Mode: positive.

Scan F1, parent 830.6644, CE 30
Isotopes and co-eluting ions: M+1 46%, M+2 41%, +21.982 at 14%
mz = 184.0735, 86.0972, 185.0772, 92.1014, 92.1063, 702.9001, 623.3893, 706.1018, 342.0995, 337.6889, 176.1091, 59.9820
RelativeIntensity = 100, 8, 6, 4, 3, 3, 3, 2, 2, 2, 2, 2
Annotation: [M+H]+ of PC 39:1, C47H92NO8P (rule-based lipid annotation). Observed at 3.1 min.
Peaks:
184.0735 C5H15NO4P+
86.0972 C5H12N+

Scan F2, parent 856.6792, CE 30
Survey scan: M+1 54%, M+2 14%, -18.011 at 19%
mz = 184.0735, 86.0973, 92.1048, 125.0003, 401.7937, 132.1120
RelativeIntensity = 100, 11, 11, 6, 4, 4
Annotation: The ion is C49H95NO8P+. Class: Glycerophospholipids. Observed at 3.1 min.
Peaks:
184.0735 C5H15NO4P+
125.0003 C2H6O4P+
86.0973 C5H12N+

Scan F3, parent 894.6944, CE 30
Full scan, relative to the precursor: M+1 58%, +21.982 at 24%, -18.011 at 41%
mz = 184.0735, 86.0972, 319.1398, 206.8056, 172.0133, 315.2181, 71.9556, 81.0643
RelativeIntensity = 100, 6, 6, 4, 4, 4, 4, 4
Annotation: Fragments are those of a phosphatidylcholine. Mass fits PC 44:4, C52H96NO8P, as [M+H]+. Observed at 3.1 min.
Peaks:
315.2181 C17H31O5+
184.0735 C5H15NO4P+
86.0972 C5H12N+

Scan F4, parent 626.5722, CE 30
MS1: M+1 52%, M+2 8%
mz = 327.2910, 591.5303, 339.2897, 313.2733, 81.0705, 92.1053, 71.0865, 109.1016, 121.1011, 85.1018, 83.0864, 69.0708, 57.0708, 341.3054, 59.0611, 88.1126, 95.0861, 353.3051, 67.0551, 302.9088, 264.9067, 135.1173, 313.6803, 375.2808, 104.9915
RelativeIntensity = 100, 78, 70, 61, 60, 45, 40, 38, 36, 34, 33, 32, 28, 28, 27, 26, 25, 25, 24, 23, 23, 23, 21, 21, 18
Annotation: The ion is C38H76NO5+. Class: Glycerolipids. Observed at 3.2 min.
Peaks:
327.2910 C20H39O3+
135.1173 C10H15+
121.1011 C9H13+
109.1016 C8H13+
95.0861 C7H11+
85.1018 C6H13+
83.0864 C6H11+
81.0705 C6H9+
71.0865 C5H11+
69.0708 C5H9+
67.0551 C5H7+
57.0708 C4H9+

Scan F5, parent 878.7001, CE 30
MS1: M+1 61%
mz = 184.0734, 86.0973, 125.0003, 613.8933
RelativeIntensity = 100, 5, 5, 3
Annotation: The ion is C52H97NO7P+. Class: Glycerophospholipids. Observed at 3.2 min.
Peaks:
184.0734 C9H12O4+•
125.0003 C2H6O4P+
86.0973 C5H12N+

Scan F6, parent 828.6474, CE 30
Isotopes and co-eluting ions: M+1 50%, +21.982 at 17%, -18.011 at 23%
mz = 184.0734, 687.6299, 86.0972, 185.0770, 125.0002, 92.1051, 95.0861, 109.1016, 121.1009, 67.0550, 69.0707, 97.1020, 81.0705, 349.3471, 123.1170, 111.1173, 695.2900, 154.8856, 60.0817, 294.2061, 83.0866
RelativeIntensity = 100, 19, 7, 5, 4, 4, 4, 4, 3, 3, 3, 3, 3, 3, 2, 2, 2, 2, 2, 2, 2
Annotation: The ion is C47H91NO8P+. Class: Glycerophospholipids. Observed at 3.2 min.
Peaks:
687.6299 C45H83O4+
184.0734 C5H15NO4P+
125.0002 C2H6O4P+
86.0972 C5H12N+

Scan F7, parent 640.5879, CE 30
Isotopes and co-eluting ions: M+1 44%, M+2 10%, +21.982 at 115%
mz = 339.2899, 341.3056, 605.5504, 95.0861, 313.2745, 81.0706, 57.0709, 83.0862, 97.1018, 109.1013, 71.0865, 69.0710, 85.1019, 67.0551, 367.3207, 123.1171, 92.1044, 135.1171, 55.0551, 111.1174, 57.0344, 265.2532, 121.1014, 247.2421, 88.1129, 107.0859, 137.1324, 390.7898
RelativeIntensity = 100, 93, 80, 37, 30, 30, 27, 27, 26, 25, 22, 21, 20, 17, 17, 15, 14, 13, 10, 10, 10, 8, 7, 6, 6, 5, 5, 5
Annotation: Lipid: DG 18:0_18:1 (C39H74O5, [M+NH4]+). Observed at 3.2 min.
Peaks:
341.3056 C21H41O3+
339.2899 C21H39O3+
313.2745 C19H37O3+
265.2532 C18H33O+
137.1324 C10H17+
135.1171 C10H15+
123.1171 C9H15+
121.1014 C9H13+
111.1174 C8H15+
109.1013 C8H13+
107.0859 C8H11+
97.1018 C7H13+
95.0861 C7H11+
88.1129 C5H14N+
85.1019 C6H13+
83.0862 C6H11+
81.0706 C6H9+
71.0865 C5H11+
69.0710 C5H9+
67.0551 C5H7+
57.0709 C4H9+
57.0344 C3H5O+
55.0551 C4H7+

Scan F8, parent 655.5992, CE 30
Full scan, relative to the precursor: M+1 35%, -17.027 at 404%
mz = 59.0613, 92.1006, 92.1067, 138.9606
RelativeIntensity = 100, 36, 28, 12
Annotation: The ion is C39H79N2O5+. Another ion of the same compound would help confirm this. Observed at 3.2 min.
Peaks:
59.0613 C2H7N2+

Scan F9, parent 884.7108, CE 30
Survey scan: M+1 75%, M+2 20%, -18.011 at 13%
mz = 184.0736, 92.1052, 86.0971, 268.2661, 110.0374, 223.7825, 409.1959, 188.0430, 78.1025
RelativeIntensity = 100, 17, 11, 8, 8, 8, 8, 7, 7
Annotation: Ion formula probably C51H99NO8P+. Class: Glycerophospholipids. Observed at 3.2 min.
Peaks:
268.2661 C17H34NO+
184.0736 C5H15NO4P+
86.0971 C5H12N+

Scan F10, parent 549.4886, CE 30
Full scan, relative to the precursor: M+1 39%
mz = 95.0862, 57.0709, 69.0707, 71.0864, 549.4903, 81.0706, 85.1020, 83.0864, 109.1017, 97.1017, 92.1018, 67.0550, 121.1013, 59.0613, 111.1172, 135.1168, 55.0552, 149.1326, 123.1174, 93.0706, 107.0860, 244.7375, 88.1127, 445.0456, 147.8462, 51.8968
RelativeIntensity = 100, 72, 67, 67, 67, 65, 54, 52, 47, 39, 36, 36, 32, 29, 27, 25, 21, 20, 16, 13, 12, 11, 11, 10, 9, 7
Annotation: The ion is C35H65O4+. Class: Glycerolipids. Observed at 3.3 min.
Peaks:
549.4903 C35H65O4+ precursor
149.1326 C11H17+
135.1168 C10H15+
123.1174 C9H15+
121.1013 C9H13+
111.1172 C8H15+
109.1017 C8H13+
107.0860 C8H11+
97.1017 C7H13+
95.0862 C7H11+
93.0706 C7H9+
85.1020 C6H13+
83.0864 C6H11+
81.0706 C6H9+
71.0864 C5H11+
69.0707 C5H9+
67.0550 C5H7+
57.0709 C4H9+
55.0552 C4H7+

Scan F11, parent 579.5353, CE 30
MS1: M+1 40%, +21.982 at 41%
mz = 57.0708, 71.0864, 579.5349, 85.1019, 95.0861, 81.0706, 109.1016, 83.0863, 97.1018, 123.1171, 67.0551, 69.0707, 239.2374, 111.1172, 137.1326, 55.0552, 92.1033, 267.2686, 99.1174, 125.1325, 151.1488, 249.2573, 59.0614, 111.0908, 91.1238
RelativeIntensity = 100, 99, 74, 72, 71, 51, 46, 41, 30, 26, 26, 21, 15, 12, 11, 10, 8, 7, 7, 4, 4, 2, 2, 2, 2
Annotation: The ion is C37H71O4+. Class: Glycerolipids. Observed at 3.3 min.
Peaks:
579.5349 C37H71O4+ precursor
239.2374 C16H31O+
137.1326 C10H17+
125.1325 C9H17+
123.1171 C9H15+
111.1172 C8H15+
109.1016 C8H13+
99.1174 C7H15+
97.1018 C7H13+
95.0861 C7H11+
85.1019 C6H13+
83.0863 C6H11+
81.0706 C6H9+
71.0864 C5H11+
69.0707 C5H9+
67.0551 C5H7+
57.0708 C4H9+
55.0552 C4H7+

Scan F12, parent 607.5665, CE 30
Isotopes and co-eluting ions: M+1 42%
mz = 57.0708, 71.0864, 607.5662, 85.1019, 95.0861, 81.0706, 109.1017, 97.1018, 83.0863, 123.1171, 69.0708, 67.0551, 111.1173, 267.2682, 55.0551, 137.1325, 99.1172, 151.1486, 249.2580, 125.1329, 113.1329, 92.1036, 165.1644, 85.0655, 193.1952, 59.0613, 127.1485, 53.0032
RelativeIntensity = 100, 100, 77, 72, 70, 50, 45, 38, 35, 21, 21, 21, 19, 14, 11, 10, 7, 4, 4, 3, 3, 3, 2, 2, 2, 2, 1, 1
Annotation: The ion is C39H75O4+. Class: Glycerolipids. Observed at 3.3 min.
Peaks:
607.5662 C39H75O4+ precursor
137.1325 C10H17+
123.1171 C9H15+
111.1173 C8H15+
109.1017 C8H13+
99.1172 C7H15+
97.1018 C7H13+
95.0861 C7H11+
85.1019 C6H13+
83.0863 C6H11+
81.0706 C6H9+
71.0864 C5H11+
69.0708 C5H9+
67.0551 C5H7+
57.0708 C4H9+
55.0551 C4H7+

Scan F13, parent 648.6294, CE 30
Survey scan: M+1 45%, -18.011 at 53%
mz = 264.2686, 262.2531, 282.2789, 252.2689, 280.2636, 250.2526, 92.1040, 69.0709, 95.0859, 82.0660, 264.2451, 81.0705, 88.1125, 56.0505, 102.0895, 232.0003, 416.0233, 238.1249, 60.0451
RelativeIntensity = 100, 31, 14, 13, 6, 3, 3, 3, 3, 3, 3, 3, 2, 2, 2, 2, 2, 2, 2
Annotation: Level 3: Cer 42:2;O2 | C42H81NO3 | [M+H]+. Only the total of carbons and double bonds is known. Observed at 3.3 min.
Peaks:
252.2689 C17H34N+

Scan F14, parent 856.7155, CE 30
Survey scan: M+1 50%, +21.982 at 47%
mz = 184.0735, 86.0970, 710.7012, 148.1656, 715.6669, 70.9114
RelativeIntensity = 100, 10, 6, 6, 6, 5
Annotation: ether phosphatidylcholine; PC O-42:2; C50H98NO7P; [M+H]+. Only the total of carbons and double bonds is known. Observed at 3.3 min.
Peaks:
715.6669 C47H87O4+
184.0735 C5H15NO4P+
86.0970 C5H12N+

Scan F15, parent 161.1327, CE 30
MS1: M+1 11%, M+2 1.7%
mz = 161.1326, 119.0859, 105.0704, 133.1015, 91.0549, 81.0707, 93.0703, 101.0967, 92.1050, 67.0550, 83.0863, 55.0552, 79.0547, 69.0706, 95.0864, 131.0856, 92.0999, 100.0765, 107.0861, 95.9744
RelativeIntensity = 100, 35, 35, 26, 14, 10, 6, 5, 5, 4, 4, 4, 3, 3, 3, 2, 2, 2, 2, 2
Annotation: The ion is C12H17+. Possibly formed in the source. Observed at 3.5 min.
Peaks:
161.1326 C12H17+ precursor
133.1015 C10H13+ (loss of C2H4)
131.0856 C10H11+ (loss of C2H6)
119.0859 C9H11+ (loss of C3H6)
107.0861 C8H11+ (loss of C4H6)
105.0704 C8H9+ (loss of C4H8)
95.0864 C7H11+ (loss of C5H6)
93.0703 C7H9+ (loss of C5H8)
91.0549 C7H7+ (loss of C5H10)
83.0863 C6H11+ (loss of C6H6)
81.0707 C6H9+ (loss of C6H8)
79.0547 C6H7+ (loss of C6H10)
69.0706 C5H9+ (loss of C7H8)
67.0550 C5H7+ (loss of C7H10)
55.0552 C4H7+

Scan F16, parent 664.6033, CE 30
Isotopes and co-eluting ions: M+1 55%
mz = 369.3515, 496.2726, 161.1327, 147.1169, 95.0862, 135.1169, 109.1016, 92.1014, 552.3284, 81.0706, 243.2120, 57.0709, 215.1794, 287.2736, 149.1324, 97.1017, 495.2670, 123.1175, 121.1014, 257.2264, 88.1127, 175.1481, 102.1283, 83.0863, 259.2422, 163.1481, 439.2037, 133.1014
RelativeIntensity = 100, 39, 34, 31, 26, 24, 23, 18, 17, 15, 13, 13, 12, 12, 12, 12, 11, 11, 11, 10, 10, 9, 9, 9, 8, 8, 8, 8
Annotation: Fragments are those of a cholesteryl ester. Mass fits CE 18:3, C45H74O2, as [M+NH4]+. Observed at 3.6 min.
Peaks:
243.2120 C18H27+
163.1481 C12H19+
161.1327 C12H17+
149.1324 C11H17+
147.1169 C11H15+
135.1169 C10H15+
133.1014 C10H13+
123.1175 C9H15+
121.1014 C9H13+
109.1016 C8H13+
102.1283 C6H16N+
97.1017 C7H13+
95.0862 C7H11+
88.1127 C5H14N+
83.0863 C6H11+
81.0706 C6H9+
57.0709 C4H9+

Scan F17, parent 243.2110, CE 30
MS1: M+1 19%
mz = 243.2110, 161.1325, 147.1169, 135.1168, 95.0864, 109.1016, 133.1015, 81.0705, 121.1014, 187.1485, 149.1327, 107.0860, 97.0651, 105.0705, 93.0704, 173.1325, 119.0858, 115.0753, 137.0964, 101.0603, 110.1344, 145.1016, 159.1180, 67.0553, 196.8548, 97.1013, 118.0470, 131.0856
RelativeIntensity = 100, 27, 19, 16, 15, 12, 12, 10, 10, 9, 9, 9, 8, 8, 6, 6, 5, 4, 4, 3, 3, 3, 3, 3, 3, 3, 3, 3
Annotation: The ion is C18H27+. Observed at 3.6 min.
Peaks:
243.2110 C18H27+ precursor
187.1485 C14H19+ (loss of C4H8)
173.1325 C13H17+ (loss of C5H10)
161.1325 C12H17+ (loss of C6H10)
159.1180 C12H15+ (loss of C6H12)
149.1327 C11H17+ (loss of C7H10)
147.1169 C11H15+ (loss of C7H12)
145.1016 C11H13+ (loss of C7H14)
135.1168 C10H15+
133.1015 C10H13+
131.0856 C10H11+
121.1014 C9H13+
119.0858 C9H11+
109.1016 C8H13+
107.0860 C8H11+
105.0705 C8H9+
97.1013 C7H13+
95.0864 C7H11+
93.0704 C7H9+
81.0705 C6H9+
67.0553 C5H7+

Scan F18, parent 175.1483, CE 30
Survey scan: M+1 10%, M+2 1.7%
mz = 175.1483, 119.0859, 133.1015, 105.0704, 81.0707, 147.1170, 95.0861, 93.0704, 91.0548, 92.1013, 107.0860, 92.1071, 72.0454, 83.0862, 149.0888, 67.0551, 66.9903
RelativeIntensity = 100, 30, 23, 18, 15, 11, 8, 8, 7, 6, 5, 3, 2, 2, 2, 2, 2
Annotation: The ion is C13H19+. Observed at 3.6 min.
Peaks:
175.1483 C13H19+ precursor
147.1170 C11H15+ (loss of C2H4)
133.1015 C10H13+ (loss of C3H6)
119.0859 C9H11+ (loss of C4H8)
107.0860 C8H11+ (loss of C5H8)
105.0704 C8H9+ (loss of C5H10)
95.0861 C7H11+ (loss of C6H8)
93.0704 C7H9+ (loss of C6H10)
91.0548 C7H7+ (loss of C6H12)
83.0862 C6H11+ (loss of C7H8)
81.0707 C6H9+ (loss of C7H10)
67.0551 C5H7+

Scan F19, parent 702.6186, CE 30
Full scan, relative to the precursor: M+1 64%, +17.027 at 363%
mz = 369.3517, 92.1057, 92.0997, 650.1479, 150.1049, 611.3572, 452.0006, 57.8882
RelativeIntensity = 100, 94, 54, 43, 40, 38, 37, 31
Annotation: cholesteryl ester; CE 21:5; C48H76O2; [M+NH4]+. Observed at 3.6 min.
Peaks:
150.1049 C10H14O+•

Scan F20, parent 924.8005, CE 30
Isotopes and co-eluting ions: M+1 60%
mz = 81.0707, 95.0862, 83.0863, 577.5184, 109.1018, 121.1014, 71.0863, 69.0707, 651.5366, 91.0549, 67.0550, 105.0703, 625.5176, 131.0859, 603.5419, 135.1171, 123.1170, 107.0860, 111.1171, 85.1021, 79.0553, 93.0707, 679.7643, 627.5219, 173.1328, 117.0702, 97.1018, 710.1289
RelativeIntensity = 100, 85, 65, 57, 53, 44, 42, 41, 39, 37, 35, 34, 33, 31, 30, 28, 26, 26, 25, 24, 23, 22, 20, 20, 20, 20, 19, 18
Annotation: The ion is C59H106NO6+. Class: Glycerolipids. Observed at 3.6 min.
Peaks:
651.5366 C43H71O4+
603.5419 C42H69NO+•
173.1328 C13H17+
135.1171 C10H15+
131.0859 C10H11+
123.1170 C9H15+
121.1014 C9H13+
117.0702 C9H9+
111.1171 C8H15+
109.1018 C8H13+
107.0860 C8H11+
105.0703 C8H9+
97.1018 C7H13+
95.0862 C7H11+
93.0707 C7H9+
91.0549 C7H7+
85.1021 C6H13+
83.0863 C6H11+
81.0707 C6H9+
79.0553 C6H7+
71.0863 C5H11+
69.0707 C5H9+
67.0550 C5H7+

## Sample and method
Species: Homo sapiens
Acquired on: Thermo Q Exactive Orbitrap
Sample metadata: method: positive ion mode, C18 reversed phase; material: melanoma cells; extract: methanol; strain: A375; chromatography: Reversed phase; Phenomenex Kinetex C18 (30 x 2.1mm,1.7 um)
Title: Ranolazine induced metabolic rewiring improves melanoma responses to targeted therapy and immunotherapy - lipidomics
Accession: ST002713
